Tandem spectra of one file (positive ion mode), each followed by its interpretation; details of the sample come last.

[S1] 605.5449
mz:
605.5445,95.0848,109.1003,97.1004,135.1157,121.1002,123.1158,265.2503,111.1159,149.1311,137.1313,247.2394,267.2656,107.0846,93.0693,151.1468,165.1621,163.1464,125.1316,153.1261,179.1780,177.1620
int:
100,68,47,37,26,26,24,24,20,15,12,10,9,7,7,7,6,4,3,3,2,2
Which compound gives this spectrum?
Ion C39H73O4+, likely [M+H-H2O]+ of C39H74O5; structure open. Likely class: Glycerolipids. tR 4656 s.
Peak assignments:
  93.0693 C7H9+
  95.0848 C7H11+
  97.1004 C7H13+
  107.0846 C8H11+
  109.1003 C8H13+
  111.1159 C8H15+
  121.1002 C9H13+
  123.1158 C9H15+
  125.1316 C9H17+
  135.1157 C10H15+
  137.1313 C10H17+
  149.1311 C11H17+
  151.1468 C11H19+
  153.1261 C10H17O+
  163.1464 C12H19+
  165.1621 C12H21+
  247.2394 C18H31+
  265.2503 C18H33O+
  267.2656 C18H35O+
  605.5445 C39H73O4+ (precursor)

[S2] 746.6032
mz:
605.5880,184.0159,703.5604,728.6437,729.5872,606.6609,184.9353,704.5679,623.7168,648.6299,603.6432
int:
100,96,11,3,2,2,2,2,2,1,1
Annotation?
No annotation. tR 4643 s.

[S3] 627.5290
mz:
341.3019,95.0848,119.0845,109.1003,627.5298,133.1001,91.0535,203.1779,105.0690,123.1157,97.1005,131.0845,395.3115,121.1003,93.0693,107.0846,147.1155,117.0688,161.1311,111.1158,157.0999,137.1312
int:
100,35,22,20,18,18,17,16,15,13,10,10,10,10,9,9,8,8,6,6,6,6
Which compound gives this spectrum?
Ion C41H71O4+, likely [M+H-H2O]+ of C41H72O5; structure open. Likely class: Glycerolipids. tR 4654 s.
Peak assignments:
  91.0535 C7H7+
  93.0693 C7H9+
  95.0848 C7H11+
  97.1005 C7H13+
  105.0690 C8H9+
  107.0846 C8H11+
  109.1003 C8H13+
  111.1158 C8H15+
  117.0688 C9H9+
  119.0845 C9H11+
  121.1003 C9H13+
  123.1157 C9H15+
  131.0845 C10H11+
  133.1001 C10H13+
  137.1312 C10H17+
  147.1155 C11H15+
  157.0999 C12H13+
  161.1311 C12H17+
  203.1779 C15H23+
  341.3019 C21H41O3+
  395.3115 C24H43O4+
  627.5298 C41H71O4+ (precursor)

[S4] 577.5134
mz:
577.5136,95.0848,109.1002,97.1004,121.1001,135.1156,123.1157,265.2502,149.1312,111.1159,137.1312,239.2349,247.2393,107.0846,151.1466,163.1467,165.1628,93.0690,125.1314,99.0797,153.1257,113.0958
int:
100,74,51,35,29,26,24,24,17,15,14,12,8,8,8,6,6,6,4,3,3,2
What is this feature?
The ion is C37H69O4+. Likely class: Glycerolipids. tR 4645 s.
Peak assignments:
  93.0690 C7H9+
  95.0848 C7H11+
  97.1004 C7H13+
  107.0846 C8H11+
  109.1002 C8H13+
  111.1159 C8H15+
  121.1001 C9H13+
  123.1157 C9H15+
  125.1314 C9H17+
  135.1156 C10H15+
  137.1312 C10H17+
  149.1312 C11H17+
  151.1466 C11H19+
  163.1467 C12H19+
  165.1628 C12H21+
  239.2349 C16H31O+
  247.2393 C18H31+
  265.2502 C18H33O+
  577.5136 C37H69O4+ (precursor)

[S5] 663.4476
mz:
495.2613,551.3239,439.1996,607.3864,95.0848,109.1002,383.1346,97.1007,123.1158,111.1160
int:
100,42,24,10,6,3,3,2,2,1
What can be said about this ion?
Tris(2,4-di-tert-butylphenyl)phosphate, C42H63O4P, [M+H]+, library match (level 2). SMILES CC(C)(C)c1ccc(OP(=O)(Oc2ccc(C(C)(C)C)cc2C(C)(C)C)Oc2ccc(C(C)(C)C)cc2C(C)(C)C)c(C(C)(C)C)c1 Stereochemistry is not determined. (Organic acids and derivatives > Organic phosphoric acids and derivatives). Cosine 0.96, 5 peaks. tR 4635 s.
Peak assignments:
  439.1996 C26H32O4P+
  495.2613 C30H40O4P+
  551.3239 C34H48O4P+
  607.3864 C38H56O4P+

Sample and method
Species: Homo sapiens
Instrument: LTQ Orbitrap Velos
Preparation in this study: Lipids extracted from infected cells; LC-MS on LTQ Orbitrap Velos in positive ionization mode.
Treatment: icSARS-CoV infection
Time: 24 h post-infection
Dose: MOI 5
Method: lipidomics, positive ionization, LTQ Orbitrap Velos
Material: cells
Strain: 2B4
Title: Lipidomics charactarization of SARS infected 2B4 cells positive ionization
Keywords: proteomics
Repository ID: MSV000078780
